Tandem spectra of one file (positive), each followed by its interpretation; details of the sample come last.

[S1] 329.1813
[(186.1237,1000) [C8H16N3O2+]  (214.1185,289) [C9H16N3O3+]  (116.0695,242) [C5H10NO2+]  (183.1501,193)  (141.1016,167) [C7H13N2O+]  (127.0859,131) [C6H11N2O+]  (310.1315,110)  (169.0970,107) [C8H13N2O2+]  (292.1181,79)  (187.1271,74)  (215.1300,68)  (86.0950,63) [C5H12N+]  (117.0738,51)  (156.0770,44)  (166.0842,40)  (178.0801,40) [C5H12N3O4+]  (82.0632,39)  (124.0757,39)]
Assignment: Ion C14H25N4O5+, likely [M+H]+ of C14H24N4O5; structure open. Confidence 0.94. Elutes at 33 s.
Chance of each structure for C14H24N4O5 [M+H]+: Asn-Val-Pro, CC(C)C(NC(=O)C(N)CC(N)=O)C(=O)N1CCCC1C(=O)O (43%); something else (57%)

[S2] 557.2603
[(279.1336,1000) [C14H19N2O4+]  (136.0752,324) [C8H10NO+]  (116.0696,261) [C5H10NO2+]  (280.1373,121)  (137.0803,35)  (119.0457,29)  (117.0701,26)]
Assignment: Ion formula C28H37N4O8+; adduct and structure open. Likely class: Carboxylic acids and derivatives. Confidence 0.99. Elutes at 38 s.

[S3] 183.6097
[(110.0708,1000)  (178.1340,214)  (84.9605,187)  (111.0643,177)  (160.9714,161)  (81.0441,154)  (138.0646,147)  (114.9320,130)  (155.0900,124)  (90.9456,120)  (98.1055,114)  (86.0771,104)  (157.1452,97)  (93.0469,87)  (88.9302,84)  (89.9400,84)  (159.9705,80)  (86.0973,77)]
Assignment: Not annotated. Elutes at 59 s.

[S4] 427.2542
[(314.1706,1000) [C14H24N3O5+]  (211.1430,694) [C11H19N2O2+]  (217.1179,552) [C9H17N2O4+]  (427.2541,431) [C20H35N4O6+ precursor]  (183.1476,397) [C10H19N2O+]  (86.0958,214) [C5H12N+]  (315.1718,122)  (98.0616,88)  (126.0533,84)  (212.1493,63)  (184.1481,53)  (218.1202,41)  (155.1534,33)  (167.1174,30)  (336.7477,27)  (136.0753,27)  (304.1213,27)  (317.1404,27)]
Assignment: Ion C20H35N4O6+, likely [M+H]+ of C20H34N4O6; structure open. Likely class: Polypeptides. Confidence 0.97. Elutes at 68 s.
Chance of each structure for C20H34N4O6 [M+H]+: CC(C)CC(N)C(=O)N1CCCC1C(=O)N1CCCC1C(=O)NC(C(=O)O)C(C)O (in silico) (12%); CCC(C)C(N)C(=O)N1CCCC1C(=O)N1CCCC1C(=O)NC(C(=O)O)C(C)O (in silico) (8%); something else (80%)

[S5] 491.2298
[(263.1389,1000) [C14H19N2O3+]  (120.0804,303)  (116.0701,245) [C5H10NO2+]  (264.1411,147)  (121.0843,40)  (455.1943,26)  (265.1509,25)]
Assignment: Ion formula C24H35N4O5S+; adduct and structure open. Likely class: Polypeptides. Confidence 0.99. Elutes at 106 s.

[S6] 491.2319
[(263.1387,1000) [C14H19N2O3+]  (120.0796,553)  (116.0694,393) [C5H10NO2+]  (264.1413,129)  (121.0834,44)  (406.2301,35)  (117.0720,27)  (216.1200,24)]
Assignment: Ion C24H35N4O5S+, likely [M+H]+ of C24H34N4O5S; structure open. Likely class: Polypeptides. Confidence 0.98. Elutes at 126 s.
Chance of each structure for C24H34N4O5S [M+H]+: CSCCC(NC(=O)C1CCCN1)C(=O)NC(Cc1ccccc1)C(=O)N1CCCC1C(=O)O (in silico) (15%); something else (85%)

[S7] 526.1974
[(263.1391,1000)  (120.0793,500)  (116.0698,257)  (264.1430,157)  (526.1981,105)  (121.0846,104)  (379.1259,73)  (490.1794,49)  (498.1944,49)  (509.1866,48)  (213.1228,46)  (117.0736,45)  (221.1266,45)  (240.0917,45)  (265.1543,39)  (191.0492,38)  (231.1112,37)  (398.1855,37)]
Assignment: Unassigned. Elutes at 128 s.

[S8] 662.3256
[(662.3248,1000) [C29H44N9O9+ precursor]  (221.1017,646)  (244.1268,581)  (249.0993,562)  (306.1194,515)  (147.0760,270) [C5H11N2O3+]  (419.1967,233)  (176.0802,205) [C9H10N3O+]  (245.1348,118) [C8H17N6O3+]  (391.2097,107)  (223.0788,105)  (278.1237,90)  (110.0713,76) [C5H8N3+]  (307.1159,74)  (204.0741,72)  (148.0842,67)  (177.0861,66)  (231.0869,65) [C11H11N4O2+]]
Assignment: Ion C29H44N9O9+, likely [M+H]+ of C29H43N9O9; structure open. Likely class: Polypeptides. Confidence 0.93. Elutes at 132 s.
Chance of each structure for C29H43N9O9 [M+H]+: CC(C)CC(NC(=O)CNC(=O)C(Cc1cnc[nH]1)NC(=O)C1CCC(=O)N1)C(=O)N1CCCC1C(=O)NC(CCC(N)=O)C(=O)O (in silico) (12%); CCC(C)C(NC(=O)CNC(=O)C(Cc1cnc[nH]1)NC(=O)C1CCC(=O)N1)C(=O)N1CCCC1C(=O)NC(CCC(N)=O)C(=O)O (in silico) (9%); something else (79%)

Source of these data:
Species named by the depositors: Homo sapiens
Instrument: maXis
Sample: strain: Porphyromonas sp. W7784; medium: tryptic soy broth; extract: SPE, 100% methanol elution; method: C18 reverse phase, positive ESI, maXis Impact HD; setting: anaerobic; material: culture supernatant
Study: HMP cultures full set
